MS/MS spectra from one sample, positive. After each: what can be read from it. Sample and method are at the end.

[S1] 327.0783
198.037 / 100% C6H9NNaO5+ (loss of C5H7NO3), 98.984 / 38%, 327.078 / 27% C11H16N2NaO8+ precursor, 170.042 / 24% C5H9NNaO4+ (loss of C6H7NO4), 152.032 / 22% C5H7NNaO3+ (loss of C6H9NO5), 180.027 / 21% C6H7NNaO4+ (loss of C5H9NO4), 309.667 / 5%, 135.097 / 5%, 122.090 / 5%, 98.868 / 5%
What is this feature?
Ion C11H16N2NaO8+, likely [M+Na]+ of C11H16N2O8; structure open. (p = 0.99). tR 10.2 min. Collision energy 35.
Chance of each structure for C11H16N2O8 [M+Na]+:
  spaglumic acid, CC(=O)NC(CC(=O)O)C(=O)NC(CCC(=O)O)C(=O)O (0.10)
  CC(=O)NC(CC(=O)NC(CCC(=O)O)C(=O)O)C(=O)O (0.06)
  O=CNC(CCC(=O)O)C(=O)NC(CCC(=O)O)C(=O)O (in silico) (0.05)
  none of these (0.79)

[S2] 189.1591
130.086 / 100% C6H12NO2+ (loss of C3H9N), 84.081 / 77% C5H10N+ (loss of C4H11NO2), 189.159 / 56% C9H21N2O2+ precursor, 60.081 / 25% C3H10N+ (loss of C6H11NO2), 144.138 / 5% C8H18NO+ (loss of CH3NO)
What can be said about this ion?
Composition C9H21N2O2+; not identified further. Class: Carboxylic acids and derivatives. (p = 1.00). tR 11.0 min. Collision energy 35.

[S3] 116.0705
70.066 / 100% C4H8N+ (loss of CH2O2), 116.071 / 53% C5H10NO2+ precursor
Annotation?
Composition C5H10NO2+; not identified further. May be an in-source fragment. (p = 1.00). tR 11.3 min. Collision energy 35.

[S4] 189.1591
130.086 / 100% C6H12NO2+ (loss of C3H9N), 84.081 / 75% C5H10N+ (loss of C4H11NO2), 189.160 / 55% C9H21N2O2+ precursor, 60.081 / 23% C3H10N+ (loss of C6H11NO2), 116.070 / 12% C5H10NO2+ (loss of C4H11N), 70.066 / 9% C4H8N+ (loss of C5H13NO2), 74.072 / 6%, 144.138 / 5% C8H18NO+ (loss of CH3NO), 144.113 / 5%
Annotation?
Composition C9H21N2O2+; not identified further. Class: Carboxylic acids and derivatives. (p = 1.00). tR 11.4 min. Collision energy 35.

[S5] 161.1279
84.081 / 100% C5H10N+ (loss of C2H7NO2), 130.086 / 79% C6H12NO2+ (loss of CH5N), 161.128 / 25% C7H17N2O2+ precursor, 72.081 / 12%, 144.101 / 12% C7H14NO2+ (loss of NH3), 98.097 / 8% C6H12N+ (loss of CH5NO2), 116.107 / 5% C6H14NO+ (loss of CH3NO)
What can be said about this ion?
C7H16N2O2, seen as [M+H]+. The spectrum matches N-Methyllysine, CNCCCCC(N)C(=O)O (MSI level 2). No standard was run, so an isomer is possible. tR 11.5 min. Collision energy 35.

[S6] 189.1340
189.134 / 100% C7H17N4O2+ precursor, 116.071 / 66% C5H10NO2+ (piece *CCCC(N)C(=O)O), 70.066 / 45% C4H8N+ (loss of C3H9N3O2), 74.072 / 40%, 144.113 / 38% C6H14N3O+ (loss of CH3NO), 130.086 / 24%, 172.108 / 18% C7H14N3O2+ (loss of NH3), 84.081 / 16%, 158.092 / 14% C6H12N3O2+ (loss of CH5N), 115.087 / 13% C5H11N2O+ (loss of C2H6N2O)
What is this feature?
[M+H]+ of Targinine (C7H16N4O2); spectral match. CNC(=N)NCCCC(N)C(=O)O. tR 11.5 min. Collision energy 35.

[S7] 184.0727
184.073 / 100% C5H15NO4P+ precursor, 86.097 / 32% C5H12N+ (loss of H3PO4), 125.000 / 27% C2H6O4P+ (loss of C3H9N), 60.081 / 5% C3H10N+ protonated trimethylamine
Annotation?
Best structure, with high confidence: Phosphocholine, C[N+](C)(C)CCOP(=O)([O-])O (C5H15NO4P, [M]+). (p = 0.96). tR 11.6 min. Collision energy 35.
Chance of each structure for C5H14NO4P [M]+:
  Phosphocholine, C[N+](C)(C)CCOP(=O)([O-])O (0.96)
  none of these (0.04)

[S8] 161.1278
84.081 / 100% C5H10N+ (loss of C2H7NO2), 130.086 / 76% C6H12NO2+ (loss of CH5N), 161.128 / 23% C7H17N2O2+ precursor, 98.097 / 7% C6H12N+ (loss of CH5NO2), 116.107 / 5% C6H14NO+ (loss of CH3NO), 144.102 / 5% C7H14NO2+ (loss of NH3)
What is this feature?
Level 2: N-Methyllysine | C7H16N2O2 | [M+H]+ | CNCCCCC(N)C(=O)O. tR 11.9 min. Collision energy 35.

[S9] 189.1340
189.134 / 100% C7H17N4O2+ precursor, 116.071 / 57% C5H10NO2+ (loss of C2H7N3), 74.072 / 44%, 144.113 / 33% C6H14N3O+ (loss of CH3NO), 70.066 / 31% C4H8N+ (loss of C3H9N3O2), 172.108 / 25% C7H14N3O2+ (loss of NH3), 130.086 / 17%, 84.081 / 14%, 148.087 / 11%, 158.092 / 8% C6H12N3O2+ (loss of CH5N)
Annotation?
Formula C7H16N4O2, ion [M+H]+. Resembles Targinine (OC(=O)C(N)CCCNC(=N)NC) but not peak for peak; possibly an isomer. tR 11.9 min. Collision energy 35.

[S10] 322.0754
212.055 / 100% C9H10NO5+ (loss of C2H6O5), 194.044 / 75% C9H8NO4+ (loss of C2H8O6), 84.045 / 39% C4H6NO+, 240.050 / 21% C10H10NO6+ (loss of CH6O4), 130.050 / 21% C5H8NO3+ (loss of C6H8O7), 174.039 / 18% C6H8NO5+ (loss of C5H8O5), 222.039 / 17% C10H8NO5+ (loss of CH8O5), 102.055 / 17% C4H8NO2+, 166.049 / 11% C8H8NO3+ (loss of C3H8O7), 156.029 / 10% C6H6NO4+ (loss of C5H10O6)
Best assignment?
Ion C11H16NO10+, likely [M+H]+ of C11H15NO10; structure open. Class: Carboxylic acids and derivatives. (p = 1.00). tR 12.4 min. Collision energy 35.
Chance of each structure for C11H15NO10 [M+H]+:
  O=C(O)CCC(NC(=O)CC(O)(CC(=O)O)C(=O)O)C(=O)O (0.30)
  O=C(O)CCC(NC(=O)C(O)(CC(=O)O)CC(=O)O)C(=O)O (0.23)
  NC(CCC(=O)O)C(=O)OC(CC(=O)O)(CC(=O)O)C(=O)O (0.05)
  none of these (0.42)

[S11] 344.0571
215.015 / 100% C6H8NaO7+ (loss of C5H7NO3), 170.042 / 67% C5H9NNaO4+ (loss of C6H6O6), 152.031 / 63% C5H7NNaO3+ (loss of C6H8O7), 344.058 / 21% C11H15NNaO10+ precursor, 124.037 / 10% C4H7NNaO2+, 197.005 / 7% C6H6NaO6+ (loss of C5H9NO4), 169.011 / 5% C5H6NaO5+ (loss of C6H9NO5), 284.037 / 4% C9H11NNaO8+ (loss of C2H4O2)
Best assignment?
Ion C11H15NNaO10+, likely [M+Na]+ of C11H15NO10; structure open. (p = 0.97). tR 12.6 min. Collision energy 35.
Chance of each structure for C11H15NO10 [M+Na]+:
  O=C(O)CCC(NC(=O)CC(O)(CC(=O)O)C(=O)O)C(=O)O (0.16)
  O=C(O)CCC(NC(=O)C(O)(CC(=O)O)CC(=O)O)C(=O)O (0.05)
  NC(CCC(=O)OC(CC(=O)O)(CC(=O)O)C(=O)O)C(=O)O (0.05)
  NC(CCC(=O)O)C(=O)OC(CC(=O)O)(CC(=O)O)C(=O)O (0.04)
  none of these (0.70)

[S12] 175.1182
175.118 / 100% C6H15N4O2+ precursor, 116.071 / 78% C5H10NO2+ (piece *CCCC(N)C(=O)O), 70.066 / 70% C4H8N+ (loss of C2H7N3O2), 60.056 / 40%, 130.097 / 32% C5H12N3O+ (loss of CH3NO), 158.092 / 31% C6H12N3O2+ (loss of NH3), 88.022 / 15%, 130.032 / 13%, 112.087 / 8% C5H10N3+ (loss of CH5NO2), 157.108 / 5% C6H13N4O+ (loss of H2O)
Identity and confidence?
[M+H]+ of Arginine (C6H14N4O2); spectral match. NC(CCCNC(=N)N)C(=O)O. tR 12.7 min. Collision energy 35.

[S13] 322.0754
212.055 / 100% C9H10NO5+ (loss of C2H6O5), 194.044 / 82% C9H8NO4+ (loss of C2H8O6), 84.045 / 42% C4H6NO+, 130.050 / 21% C5H8NO3+ (loss of C6H8O7), 240.050 / 21% C10H10NO6+ (loss of CH6O4), 222.039 / 20% C10H8NO5+ (loss of CH8O5), 174.039 / 19% C6H8NO5+ (loss of C5H8O5), 102.055 / 18% C4H8NO2+, 166.049 / 13% C8H8NO3+ (loss of C3H8O7), 156.029 / 11% C6H6NO4+ (loss of C5H10O6)
Best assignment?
Ion C11H16NO10+, likely [M+H]+ of C11H15NO10; structure open. (p = 1.00). tR 12.8 min. Collision energy 35.
Chance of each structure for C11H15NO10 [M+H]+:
  O=C(O)CCC(NC(=O)CC(O)(CC(=O)O)C(=O)O)C(=O)O (0.30)
  O=C(O)CCC(NC(=O)C(O)(CC(=O)O)CC(=O)O)C(=O)O (0.23)
  NC(CCC(=O)O)C(=O)OC(CC(=O)O)(CC(=O)O)C(=O)O (0.05)
  none of these (0.42)

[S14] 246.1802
246.180 / 100% C11H24N3O3+ precursor, 100.076 / 88% C5H10NO+ (loss of C6H14N2O2), 117.102 / 18% C5H13N2O+ (loss of C6H11NO2), 118.086 / 10% C5H12NO2+ (loss of C6H12N2O), 58.066 / 7% C3H8N+ (loss of C8H16N2O3), 169.096 / 4% C8H13N2O2+ (loss of C3H11NO)
Best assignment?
Ion C11H24N3O3+, likely [M]+ of C11H24N3O3; structure open. (p = 0.71). tR 12.9 min. Collision energy 35.
Chance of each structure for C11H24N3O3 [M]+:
  C[N+](C)(C)CC(=O)NCCCCC(N)C(=O)O (0.22)
  C[N+](C)(C)CC(=O)NC(CCCCN)C(=O)O (in silico) (0.12)
  none of these (0.66)

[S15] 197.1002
179.090 / 100% C6H12N4NaO+ (loss of H2O), 137.068 / 65% C5H10N2NaO+ (loss of CH4N2O), 138.052 / 61% C5H9NNaO2+ (loss of CH5N3), 174.984 / 44%, 180.074 / 40% C6H11N3NaO2+ (loss of NH3), 174.001 / 40%, 162.064 / 24%, 197.100 / 18% C6H14N4NaO2+ precursor
Which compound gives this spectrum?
Arginine, C6H14N4O2, [M+Na]+, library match (level 2). SMILES N=C(N)NCCCC(N)C(=O)O. tR 13.0 min. Collision energy 35.

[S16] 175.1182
175.119 / 100% C6H15N4O2+ precursor, 116.071 / 77% C5H10NO2+ (piece *CCCC(N)C(=O)O), 70.066 / 65% C4H8N+ (loss of C2H7N3O2), 60.056 / 35%, 130.097 / 32% C5H12N3O+ (loss of CH3NO), 158.092 / 31% C6H12N3O2+ (loss of NH3), 112.087 / 8% C5H10N3+ (loss of CH5NO2), 157.108 / 6% C6H13N4O+ (loss of H2O), 72.081 / 5% C4H10N+ (loss of C2H5N3O2)
Best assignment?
[M+H]+, C6H14N4O2, C(CCC(N)C(=O)O)NC(=N)N, Arginine [level 2]. tR 13.0 min. Collision energy 35.

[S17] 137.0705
137.071 / 100% C7H9N2O+ precursor, 94.065 / 5% C6H8N+ (loss of HNCO), 110.060 / 2% C6H8NO+ (loss of HCN), 81.070 / 2% C6H9+ (loss of CN2O), 84.967 / 1%, 74.922 / 1%
Which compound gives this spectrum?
Composition C7H9N2O+; not identified further. (p = 0.97). tR 13.1 min. Collision energy 40.

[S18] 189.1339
144.113 / 100% C6H14N3O+ (loss of CH3NO), 189.134 / 100% C7H17N4O2+ precursor, 84.081 / 36% C5H10N+ (loss of C2H7N3O2), 130.086 / 31% C6H12NO2+ (piece *CCCCC(N)C(=O)O), 172.108 / 30% C7H14N3O2+ (loss of NH3), 126.102 / 12% C6H12N3+ (loss of CH5NO2), 60.056 / 6%, 86.097 / 5% C5H12N+ (loss of C2H5N3O2)
Best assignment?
[M+H]+, C7H16N4O2, N=C(N)NCCCCC(N)C(=O)O, Homoarginine [level 2]. tR 13.3 min. Collision energy 35.

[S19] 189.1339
189.134 / 100% C7H17N4O2+ precursor, 144.113 / 96% C6H14N3O+ (loss of CH3NO), 84.081 / 33% C5H10N+ (loss of C2H7N3O2), 130.086 / 31% C6H12NO2+ (piece *CCCCC(N)C(=O)O), 172.108 / 29% C7H14N3O2+ (loss of NH3), 126.102 / 12% C6H12N3+ (loss of CH5NO2), 86.097 / 5% C5H12N+ (loss of C2H5N3O2), 60.056 / 5%
Which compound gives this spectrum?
Putatively Homoarginine (C7H16N4O2, [M+H]+): N=C(N)NCCCCC(N)C(=O)O No standard was run, so an isomer is possible. tR 13.7 min. Collision energy 35.

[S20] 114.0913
70.066 / 100% C4H8N+ (loss of C2H4O), 88.076 / 22% C4H10NO+ (loss of C2H2), 110.064 / 12%, 55.898 / 9%
Annotation?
Composition C6H12NO+; not identified further. (p = 0.92). tR 14.1 min. Collision energy 35.
Chance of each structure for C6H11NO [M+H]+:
  2,4,5-trimethyl-2,5-dihydro-1,3-oxazole, CC1=NC(C)OC1C (0.26)
  none of these (0.74)

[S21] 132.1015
86.097 / 100% C5H12N+ (loss of CH2O2), 86.061 / 31% C4H8NO+ (loss of C2H6O), 90.055 / 25% C3H8NO2+ (loss of C3H6)
Best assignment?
Ion C6H14NO2+, likely [M+H]+ of C6H13NO2; structure open. (p = 0.97). tR 16.6 min. Collision energy 35.
Chance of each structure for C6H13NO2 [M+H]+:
  Leucine, CC(C)CC(N)C(=O)O (0.27)
  Isoleucine, CCC(C)C(N)C(=O)O (0.06)
  none of these (0.67)

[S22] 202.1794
202.180 / 100% C11H24NO2+ precursor, 102.091 / 37% C5H12NO+ (loss of C6H12O), 62.061 / 7% C2H8NO+ (loss of C9H16O), 173.936 / 3%
Identity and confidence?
Composition C11H24NO2+; not identified further. (p = 0.98). tR 16.9 min. Collision energy 35.
Chance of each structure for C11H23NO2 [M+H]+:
  4-Hydroxy-1-(2-hydroxyethyl)-2,2,6,6-tetramethylpiperidine, CC1(C)CC(O)CC(C)(C)N1CCO (0.24)
  none of these (0.76)

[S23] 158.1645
89.108 / 100% C4H13N2+ (loss of C4H7N), 84.081 / 63% C5H10N+ (loss of C3H10N2), 72.081 / 62% C4H10N+ (loss of C4H10N2), 70.066 / 43% C4H8N+ (loss of C4H12N2), 95.086 / 29%, 158.165 / 20% C8H20N3+ precursor, 98.097 / 19% C6H12N+ (loss of C2H8N2), 112.076 / 18%, 115.123 / 17% C6H15N2+ (loss of C2H5N), 110.097 / 9%
Annotation?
Ion C8H20N3+, likely [M+H]+ of C8H19N3; structure open. Class: Organonitrogen compounds. (p = 0.95). tR 17.4 min. Collision energy 35.
Chance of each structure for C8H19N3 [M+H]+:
  NCC=CCNCCCCN (in silico) (0.15)
  CNCCCNCC=CCN (in silico) (0.03)
  none of these (0.82)

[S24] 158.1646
89.108 / 100% C4H13N2+ (loss of C4H7N), 72.081 / 67% C4H10N+ (loss of C4H10N2), 84.081 / 61% C5H10N+ (loss of C3H10N2), 70.066 / 38% C4H8N+ (loss of C4H12N2), 98.097 / 17% C6H12N+ (loss of C2H8N2), 158.164 / 16% C8H20N3+ precursor, 95.086 / 15%, 115.124 / 12% C6H15N2+ (loss of C2H5N), 112.076 / 8%, 141.139 / 6% C8H17N2+ (loss of NH3)
Best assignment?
Ion C8H20N3+, likely [M+H]+ of C8H19N3; structure open. Class: Organonitrogen compounds. (p = 0.96). tR 17.8 min. Collision energy 35.
Chance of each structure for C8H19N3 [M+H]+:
  NCC=CCNCCCCN (in silico) (0.15)
  CNCCCNCC=CCN (in silico) (0.03)
  none of these (0.82)

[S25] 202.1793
202.180 / 100% C11H24NO2+ precursor, 102.092 / 40% C5H12NO+ (loss of C6H12O), 62.061 / 6% C2H8NO+ (loss of C9H16O), 54.907 / 3%
Annotation?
Composition C11H24NO2+; not identified further. (p = 0.99). tR 19.3 min. Collision energy 35.
Chance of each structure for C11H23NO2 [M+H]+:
  4-Hydroxy-1-(2-hydroxyethyl)-2,2,6,6-tetramethylpiperidine, CC1(C)CC(O)CC(C)(C)N1CCO (0.23)
  none of these (0.77)

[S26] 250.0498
160.967 / 100% C3H6KO3S+ (loss of C4H11NO), 250.050 / 63% C7H17KNO4S+ precursor, 96.103 / 4%
Annotation?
Composition C7H17KNO4S+; not identified further. This ion alone may not settle the call. (p = 0.98). tR 19.3 min. Collision energy 35.

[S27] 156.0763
110.071 / 100% C5H8N3+ (loss of CH2O2), 156.077 / 38% C6H10N3O2+ precursor, 95.061 / 27% C5H7N2+ (loss of CH3NO2), 153.846 / 22%, 110.060 / 20%, 143.924 / 18%, 55.070 / 16%
Which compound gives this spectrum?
Ion C6H10N3O2+, likely [M+H]+ of C6H9N3O2; structure open. (p = 0.94). tR 20.1 min. Collision energy 35.
Chance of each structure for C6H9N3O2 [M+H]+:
  histidine, NC(Cc1c[nH]cn1)C(=O)O (0.48)
  Cc1ncc(N)n1CC(=O)O (in silico) (0.05)
  3-Imidazolyl-alanine, NC(Cc1ncc[nH]1)C(=O)O (0.04)
  none of these (0.43)

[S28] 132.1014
86.097 / 100% C5H12N+ (loss of CH2O2), 86.060 / 39% C4H8NO+ (loss of C2H6O), 114.055 / 27%, 90.055 / 25% C3H8NO2+ (loss of C3H6), 85.926 / 21%, 80.038 / 20%
Best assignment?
Ion C6H14NO2+, likely [M+H]+ of C6H13NO2; structure open. Class: Carboxylic acids and derivatives. (p = 0.91). tR 22.7 min. Collision energy 35.
Chance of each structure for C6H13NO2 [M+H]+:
  Leucine, CC(C)CC(N)C(=O)O (0.26)
  Isoleucine, CCC(C)C(N)C(=O)O (0.06)
  none of these (0.68)

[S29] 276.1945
234.185 / 100% C15H24NO+ (loss of C2H2O), 161.096 / 15% C11H13O+ (loss of C6H13NO), 233.189 / 14% C16H25O+ (loss of HNCO), 177.127 / 7% C12H17O+ (loss of C5H9NO), 57.070 / 5% C4H9+, 217.158 / 5% C15H21O+ (loss of C2H5NO)
Identity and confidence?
Composition C17H26NO2+; not identified further. (p = 0.93). tR 22.8 min. Collision energy 35.
Chance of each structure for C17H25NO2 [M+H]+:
  CC(C)(C)c1cc(C2CC(=O)N2)cc(C(C)(C)C)c1O (in silico) (0.10)
  3-(3,5-ditert-butyl-2-hydroxyphenyl)prop-2-enamide, CC(C)(C)c1cc(C=CC(N)=O)c(O)c(C(C)(C)C)c1 (0.03)
  none of these (0.87)

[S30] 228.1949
95.086 / 100% C7H11+ (loss of C6H15NO2), 109.101 / 70% C8H13+ (loss of C5H13NO2), 175.148 / 45% C13H19+ (loss of 2 H2O + NH3), 83.086 / 43% C6H11+ (loss of C7H15NO2), 81.070 / 39% C6H9+ (loss of C7H17NO2), 97.101 / 29% C7H13+ (loss of C6H13NO2), 67.055 / 24% C5H7+ (loss of C8H19NO2), 133.101 / 19% C10H13+ (loss of C3H13NO2), 119.085 / 16% C9H11+ (loss of C4H15NO2), 123.117 / 13% C9H15+ (loss of C4H11NO2)
What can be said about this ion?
Composition C13H26NO2+; not identified further. (p = 1.00). tR 22.8 min. Collision energy 35.

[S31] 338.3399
83.086 / 100% C6H11+, 69.070 / 95% C5H9+, 97.102 / 68% C7H13+, 135.117 / 64% C10H15+, 109.102 / 60% C8H13+, 95.086 / 59% C7H11+, 57.070 / 50% C4H9+, 71.086 / 45% C5H11+, 149.133 / 41% C11H17+ (loss of C11H27NO), 107.085 / 40% C8H11+
What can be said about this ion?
C22H43NO, seen as [M+H]+: FA 22:1 amide. The chain is known only by its carbons and double bonds. tR 23.1 min. Collision energy 35.

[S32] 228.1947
95.086 / 100% C7H11+ (loss of C6H15NO2), 109.101 / 57% C8H13+ (loss of C5H13NO2), 83.086 / 39% C6H11+ (loss of C7H15NO2), 81.070 / 31% C6H9+ (loss of C7H17NO2), 175.148 / 29% C13H19+ (loss of 2 H2O + NH3), 97.101 / 24% C7H13+ (loss of C6H13NO2), 133.101 / 16% C10H13+ (loss of C3H13NO2), 123.117 / 14% C9H15+ (loss of C4H11NO2), 67.055 / 14% C5H7+ (loss of C8H19NO2), 210.113 / 13%
Identity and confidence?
Composition C13H26NO2+; not identified further. (p = 1.00). tR 23.2 min. Collision energy 35.

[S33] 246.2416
246.242 / 100% C14H32NO2+ precursor, 228.232 / 12% C14H30NO+ (loss of H2O), 106.087 / 5%, 88.076 / 4%, 102.092 / 2%, 183.102 / 2%, 86.068 / 2%
Annotation?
Composition C14H32NO2+; not identified further. (p = 1.00). tR 23.3 min. Collision energy 35.

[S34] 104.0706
104.071 / 100% C4H10NO2+ precursor, 86.060 / 98% C4H8NO+ (loss of H2O), 57.034 / 20% C3H5O+ (loss of CH5NO), 87.044 / 9% C4H7O2+ (loss of NH3), 69.024 / 8%, 58.066 / 7% C3H8N+ (loss of CH2O2), 66.917 / 6%
Best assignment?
Composition C4H10NO2+; not identified further. (p = 1.00). tR 23.4 min. Collision energy 35.

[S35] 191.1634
59.050 / 100% C3H7O+ (loss of C7H16O2), 108.904 / 20%, 57.070 / 19% C4H9+ (loss of C6H14O3), 117.075 / 11%, 117.960 / 7%
What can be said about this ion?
Ion C10H23O3+, likely [M+H]+ of C10H22O3; structure open. (p = 0.99). tR 24.0 min. Collision energy 35.
Chance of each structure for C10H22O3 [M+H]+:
  1-(1-butoxypropan-2-yloxy)propan-2-ol, CCCCOCC(C)OCC(C)O (0.19)
  2-(2-butoxypropoxy)propan-1-ol, CCCCOC(C)COC(C)CO (0.03)
  none of these (0.78)

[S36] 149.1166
73.065 / 100% C4H9O+ (loss of C3H8O2), 59.050 / 15% C3H7O+ (loss of C4H10O2), 121.028 / 12%, 85.883 / 6%
What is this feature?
Ion C7H17O3+, likely [M+H]+ of C7H16O3; structure open. (p = 0.98). tR 24.1 min. Collision energy 35.
Chance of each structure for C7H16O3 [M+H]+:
  1-(1-methoxypropan-2-yloxy)propan-2-ol, COCC(C)OCC(C)O (0.21)
  2-(2-methoxypropoxy)propan-1-ol, COC(C)COC(C)CO (0.03)
  none of these (0.76)

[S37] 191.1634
59.050 / 100% C3H7O+ (loss of C7H16O2), 108.905 / 25%, 57.070 / 19% C4H9+ (loss of C6H14O3), 149.930 / 11%, 145.820 / 9%, 167.919 / 8%, 50.040 / 7%
What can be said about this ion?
Ion C10H23O3+, likely [M+H]+ of C10H22O3; structure open. Class: Organooxygen compounds. (p = 0.96). tR 24.4 min. Collision energy 35.
Chance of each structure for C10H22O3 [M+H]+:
  1-(1-butoxypropan-2-yloxy)propan-2-ol, CCCCOCC(C)OCC(C)O (0.19)
  2-(2-butoxypropoxy)propan-1-ol, CCCCOC(C)COC(C)CO (0.03)
  none of these (0.78)

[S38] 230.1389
230.139 / 100% C12H16N5+ precursor, 124.087 / 5% C6H10N3+ (loss of C6H6N2), 148.086 / 5% C8H10N3+ (loss of C4H6N2), 189.112 / 3% C10H13N4+ (loss of C2H3N), 149.081 / 2% C7H9N4+ (loss of C5H7N), 175.208 / 2%, 96.012 / 1%
What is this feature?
Composition C12H16N5+; not identified further. (p = 1.00). tR 24.6 min. Collision energy 35.

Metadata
Sample origin: Mus musculus
Instrument: Thermo Q Exactive Orbitrap
Sample metadata: time: embryonic day 15; genotype: wild type dam; material: fetal brain; health: normal pregnancy (euglycemic); treatment: 13C-glucose infusion of dam for 3 hours; chromatography: HILIC; SeQuant ZIC-HILIC (150 x 2.1mm,5um)
Project: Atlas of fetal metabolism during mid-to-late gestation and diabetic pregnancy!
